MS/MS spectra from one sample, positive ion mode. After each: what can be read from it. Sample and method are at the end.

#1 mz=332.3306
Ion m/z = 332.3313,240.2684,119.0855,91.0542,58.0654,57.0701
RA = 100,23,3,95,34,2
annotation = precursor,C16H34N+ (C7H8 lost),-,C7H7+,C3H8N+,-
Best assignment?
Ion formula C23H42N+; adduct and structure open. Class: Benzene and substituted derivatives. Estimated probability 1.00. tR 3.0 min.

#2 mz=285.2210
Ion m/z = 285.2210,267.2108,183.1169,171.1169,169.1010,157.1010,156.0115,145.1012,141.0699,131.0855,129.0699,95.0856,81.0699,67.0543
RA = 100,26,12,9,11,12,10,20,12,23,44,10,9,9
annotation = precursor,C20H27+ (H2O lost),C14H15+,C13H15+,C13H13+,C12H13+,-,C11H13+,C11H9+,C10H11+,C10H9+,C7H11+,C6H9+,C5H7+
Best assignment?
Ion formula C20H29O+; adduct and structure open. Estimated probability 1.00. tR 3.0 min.

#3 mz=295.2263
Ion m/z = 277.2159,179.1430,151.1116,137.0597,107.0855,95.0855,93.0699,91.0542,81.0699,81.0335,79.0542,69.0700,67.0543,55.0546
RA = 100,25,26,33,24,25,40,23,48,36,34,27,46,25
annotation = C18H29O2+ (H2O lost),C12H19O+,C10H15O+,C8H9O2+,C8H11+,C7H11+,C7H9+,C7H7+,C6H9+,C5H5O+,C6H7+,C5H9+,C5H7+,C4H7+
What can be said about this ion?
Ion formula C18H31O3+; adduct and structure open. Estimated probability 1.00. tR 3.0 min.

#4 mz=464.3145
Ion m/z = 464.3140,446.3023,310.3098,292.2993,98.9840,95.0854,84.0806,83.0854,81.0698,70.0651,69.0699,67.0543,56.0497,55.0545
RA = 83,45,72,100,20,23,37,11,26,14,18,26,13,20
annotation = precursor,C23H45NO5P+ (H2O lost),C20H40NO+,C20H38N+,H4O4P+,C7H11+,C5H10N+,C6H11+,C6H9+,C4H8N+,C5H9+,C5H7+,C3H6N+,C4H7+
Identity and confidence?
Ion C23H47NO6P+, likely [M+H]+ of C23H46NO6P; structure open. Class: Glycerophospholipids. Estimated probability 0.96. tR 3.0 min.
Ranked candidates for C23H46NO6P [M+H]+: CCCCCC=CCC=CCCCCCCCCNCCOP(=O)(O)OCC(O)CO (in silico): 13% | none of these: 87%

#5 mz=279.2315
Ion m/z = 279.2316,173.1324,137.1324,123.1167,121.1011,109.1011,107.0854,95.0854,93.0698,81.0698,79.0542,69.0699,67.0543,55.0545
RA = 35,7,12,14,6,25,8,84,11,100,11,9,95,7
annotation = precursor,-,C10H17+,C9H15+,C9H13+,C8H13+,C8H11+,C7H11+,C7H9+,C6H9+,C6H7+,C5H9+,C5H7+,C4H7+
Annotation?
Ion formula C18H31O2+; adduct and structure open. Class: Fatty Acyls. Estimated probability 1.00. tR 3.0 min.

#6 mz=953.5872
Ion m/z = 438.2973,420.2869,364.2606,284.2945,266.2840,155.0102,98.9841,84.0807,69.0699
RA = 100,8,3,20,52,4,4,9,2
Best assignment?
Unknown. tR 3.0 min.

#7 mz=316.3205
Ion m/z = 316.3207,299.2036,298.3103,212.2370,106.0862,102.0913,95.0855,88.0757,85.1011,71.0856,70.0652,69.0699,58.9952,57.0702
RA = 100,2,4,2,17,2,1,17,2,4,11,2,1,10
annotation = precursor,-,C19H40NO+ (H2O lost),C14H30N+,C4H12NO2+,C5H12NO+,-,C4H10NO+,C6H13+,C5H11+,C4H8N+,C5H9+,-,C4H9+
Which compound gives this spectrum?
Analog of Lauryldiethanolamine (CCCCCCCCCCCCN(CCO)CCO); mass difference +42.0470, +C3H6. Formula C19H41NO2, [M+H]+. Likely change: C3H6 more (longer chain). The formula is firmer than the structure. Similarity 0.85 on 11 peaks. tR 3.0 min.

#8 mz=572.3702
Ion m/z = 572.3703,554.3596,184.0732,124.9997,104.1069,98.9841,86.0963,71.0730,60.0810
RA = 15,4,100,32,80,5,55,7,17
annotation = precursor,C30H53NO6P+ (H2O lost),C5H15NO4P+,C2H6O4P+,C5H14NO+,H4O4P+,C5H12N+,-,C3H10N+
Annotation?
LPC 22:4, C30H54NO7P, [M+H]+; lysophosphatidylcholine by its class-specific fragments. Double-bond position and branching are not determined. tR 3.0 min.

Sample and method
Species: Mus musculus
Instrument: Q Exactive
Health: Chagas disease
Method: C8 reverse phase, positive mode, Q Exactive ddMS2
Setting: ileum
Time: 12 days post infection
Material: small intestine tissue
Treatment: Trypanosoma cruzi infection
Distance from anus: 15 cm
Title: Mice GIMap Small-Intestine Positive
Accession: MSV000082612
